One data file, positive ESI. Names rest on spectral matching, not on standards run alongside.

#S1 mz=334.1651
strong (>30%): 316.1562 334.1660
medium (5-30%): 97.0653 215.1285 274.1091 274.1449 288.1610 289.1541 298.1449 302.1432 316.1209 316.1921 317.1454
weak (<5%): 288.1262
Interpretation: Composition C18H24NO5+; not identified further. Confidence 0.99. It comes off at 275 s.
Peak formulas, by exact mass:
  97.0653 = C6H9O+
  215.1285 = C11H19O4+
  274.1091 = C15H16NO4+
  274.1449 = C16H20NO3+
  288.1610 = C17H22NO3+
  298.1449 = C18H20NO3+
  316.1562 = C18H22NO4+
  334.1660 = C18H24NO5+ precursor

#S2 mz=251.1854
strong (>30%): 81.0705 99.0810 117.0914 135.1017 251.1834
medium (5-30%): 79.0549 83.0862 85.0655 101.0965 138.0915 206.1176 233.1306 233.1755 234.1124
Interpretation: C12H26O5, [M+H]+: 2,2'-(Oxydimethanediyl)bis(2-ethylpropane-1,3-diol) or an isomer (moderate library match). CCC(CO)(CO)COCC(CC)(CO)CO. It comes off at 254 s.
Peak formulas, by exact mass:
  79.0549 = C6H7+
  81.0705 = C6H9+
  83.0862 = C6H11+
  85.0655 = C5H9O+
  99.0810 = C6H11O+
  101.0965 = C6H13O+
  117.0914 = C6H13O2+
  135.1017 = C6H15O3+
  233.1755 = C12H25O4+
  251.1834 = C12H27O5+ precursor

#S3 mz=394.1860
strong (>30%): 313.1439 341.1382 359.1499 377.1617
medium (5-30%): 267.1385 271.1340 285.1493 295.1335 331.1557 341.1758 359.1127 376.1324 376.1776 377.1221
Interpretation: Composition C20H28NO7+; not identified further. Confidence 1.00. It comes off at 280 s.
Peak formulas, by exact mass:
  267.1385 = C18H19O2+
  271.1340 = C17H19O3+
  285.1493 = C18H21O3+
  295.1335 = C19H19O3+
  313.1439 = C19H21O4+
  331.1557 = C19H23O5+
  341.1382 = C20H21O5+
  359.1499 = C20H23O6+
  376.1776 = C20H26NO6+
  377.1617 = C20H25O7+

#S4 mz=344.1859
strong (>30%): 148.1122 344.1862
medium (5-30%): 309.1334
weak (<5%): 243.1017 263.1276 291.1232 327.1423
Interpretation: Tentative composition C20H26NO4+. Confidence 0.83. It comes off at 252 s.
Peak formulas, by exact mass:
  148.1122 = C10H14N+
  344.1862 = C20H26NO4+ precursor

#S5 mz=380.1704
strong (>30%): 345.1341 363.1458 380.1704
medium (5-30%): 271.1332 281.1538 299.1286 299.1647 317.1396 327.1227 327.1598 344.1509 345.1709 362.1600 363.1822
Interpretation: Composition C19H26NO7+; not identified further. Confidence 1.00. It comes off at 274 s.
Peak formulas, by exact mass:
  271.1332 = C17H19O3+
  299.1286 = C18H19O4+
  317.1396 = C18H21O5+
  327.1227 = C19H19O5+
  344.1509 = C19H22NO5+
  345.1341 = C19H21O6+
  362.1600 = C19H24NO6+
  363.1458 = C19H23O7+
  380.1704 = C19H26NO7+ precursor

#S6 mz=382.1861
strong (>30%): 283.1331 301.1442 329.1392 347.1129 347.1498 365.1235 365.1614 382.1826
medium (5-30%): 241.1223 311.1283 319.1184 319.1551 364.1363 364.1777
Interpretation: No annotation. It comes off at 252 s.

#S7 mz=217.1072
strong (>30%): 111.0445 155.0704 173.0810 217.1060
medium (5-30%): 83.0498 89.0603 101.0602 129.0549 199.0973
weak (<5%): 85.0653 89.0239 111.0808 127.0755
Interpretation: Unknown. It comes off at 276 s.

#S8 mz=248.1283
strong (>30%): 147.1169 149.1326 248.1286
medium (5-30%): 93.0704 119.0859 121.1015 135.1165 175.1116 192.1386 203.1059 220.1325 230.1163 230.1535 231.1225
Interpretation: Composition C14H18NO3+; not identified further. Confidence 1.00. It comes off at 254 s.
Peak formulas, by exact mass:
  93.0704 = C7H9+
  119.0859 = C9H11+
  121.1015 = C9H13+
  135.1165 = C10H15+
  147.1169 = C11H15+
  149.1326 = C11H17+
  175.1116 = C12H15O+
  192.1386 = C12H18NO+
  248.1286 = C14H18NO3+ precursor

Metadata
Source given for the study: environmental samples
Acquired on: Q Exactive
Preparation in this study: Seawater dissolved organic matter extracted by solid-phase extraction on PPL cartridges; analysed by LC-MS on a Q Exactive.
Extract: solid-phase extraction, PPL cartridge
Setting: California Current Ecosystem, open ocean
Material: seawater dissolved organic matter
Project: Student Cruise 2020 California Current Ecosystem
